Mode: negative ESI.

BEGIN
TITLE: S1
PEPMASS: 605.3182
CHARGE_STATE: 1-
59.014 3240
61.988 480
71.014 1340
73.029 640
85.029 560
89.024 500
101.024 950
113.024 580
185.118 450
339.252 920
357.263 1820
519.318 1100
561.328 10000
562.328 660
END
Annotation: Ion C29H49O13-, likely [M-H]- of C29H50O13; structure open. Class: Prenol lipids. (p = 0.95). Energy setting: 27.5.
Annotated peaks: 561.328 C28H49O11- loss of CO2; 519.318 C26H47O10- loss of C3H2O3; 185.118 C10H17O3-; 113.024 C5H5O3-; 101.024 C4H5O3-; 89.024 C3H5O3-; 85.029 C4H5O2-; 73.029 C3H5O2-; 71.014 C3H3O2-; 59.014 C2H3O2-

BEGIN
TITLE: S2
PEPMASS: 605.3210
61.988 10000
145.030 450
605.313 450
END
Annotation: Unassigned. Energy setting: 27.5.

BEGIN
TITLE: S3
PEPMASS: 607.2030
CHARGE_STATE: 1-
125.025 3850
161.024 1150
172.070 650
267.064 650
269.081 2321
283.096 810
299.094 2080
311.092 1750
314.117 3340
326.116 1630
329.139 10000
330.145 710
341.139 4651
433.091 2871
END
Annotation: Ion formula C29H35O14-; adduct and structure open. (p = 0.93). Energy setting: 27.5.
Annotated peaks: 329.139 C19H21O5-; 314.117 C18H18O5-•; 311.092 C18H15O5-; 299.094 C17H15O5-; 161.024 C9H5O3-; 125.025 C6H5O3-

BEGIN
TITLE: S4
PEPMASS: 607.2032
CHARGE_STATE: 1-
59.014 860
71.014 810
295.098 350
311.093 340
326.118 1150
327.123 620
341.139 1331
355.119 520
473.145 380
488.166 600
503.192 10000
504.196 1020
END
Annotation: Ion formula C29H35O14-; adduct and structure open. (p = 0.93). Energy setting: 27.5.
Annotated peaks: 503.192 C26H31O10- loss of C3H4O4; 355.119 C20H19O6-; 326.118 C19H18O5-•; 71.014 C3H3O2-; 59.014 C2H3O2-

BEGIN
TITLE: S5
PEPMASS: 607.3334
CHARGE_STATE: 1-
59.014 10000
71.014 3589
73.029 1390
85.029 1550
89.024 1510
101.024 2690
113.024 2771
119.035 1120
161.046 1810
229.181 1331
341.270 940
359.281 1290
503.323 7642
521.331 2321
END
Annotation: Ion formula C29H51O13-; adduct and structure open. (p = 0.95). Energy setting: 27.5.
Annotated peaks: 503.323 C26H47O9- loss of C3H4O4; 359.281 C20H39O5-; 341.270 C20H37O4-; 229.181 C13H25O3-; 161.046 C6H9O5-; 119.035 C4H7O4-; 113.024 C5H5O3-; 101.024 C4H5O3-; 89.024 C3H5O3-; 85.029 C4H5O2-; 73.029 C3H5O2-; 71.014 C3H3O2-; 59.014 C2H3O2-

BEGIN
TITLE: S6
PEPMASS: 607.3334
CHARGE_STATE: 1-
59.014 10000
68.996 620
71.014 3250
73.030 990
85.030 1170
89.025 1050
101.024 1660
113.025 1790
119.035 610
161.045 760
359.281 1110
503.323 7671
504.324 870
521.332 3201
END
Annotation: Ion C29H51O13-, likely [M-H]- of C29H52O13; structure open. (p = 0.93). Energy setting: 27.5.
Annotated peaks: 503.323 C26H47O9- loss of C3H4O4; 359.281 C20H39O5-; 161.045 C6H9O5-; 119.035 C4H7O4-; 113.025 C5H5O3-; 101.024 C4H5O3-; 89.025 C3H5O3-; 85.030 C4H5O2-; 73.030 C3H5O2-; 71.014 C3H3O2-; 59.014 C2H3O2-

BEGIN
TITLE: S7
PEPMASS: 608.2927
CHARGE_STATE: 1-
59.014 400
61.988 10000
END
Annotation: Precursor ion composition C27H46NO14-; no structure assigned. Energy setting: 27.5.
Annotated peaks: 59.014 C2H3O2-

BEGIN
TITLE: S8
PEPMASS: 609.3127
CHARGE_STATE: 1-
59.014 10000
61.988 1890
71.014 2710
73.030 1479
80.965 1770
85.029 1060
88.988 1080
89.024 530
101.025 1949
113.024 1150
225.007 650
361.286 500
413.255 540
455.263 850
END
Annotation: Ion formula C28H49O14-; adduct and structure open. (p = 0.95). Energy setting: 27.5.
Annotated peaks: 413.255 C22H37O7- loss of C6H12O7; 113.024 C5H5O3-; 101.025 C4H5O3-; 89.024 C3H5O3-; 88.988 C2HO4-; 85.029 C4H5O2-; 73.030 C3H5O2-; 71.014 C3H3O2-; 59.014 C2H3O2-

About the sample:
Study organism: Adiantum capillus-veneris
Mass spectrometer: Q Exactive
Data set: Reference metabolome of Adiantum capillus-veneris, several tissues, redundant spectra removed
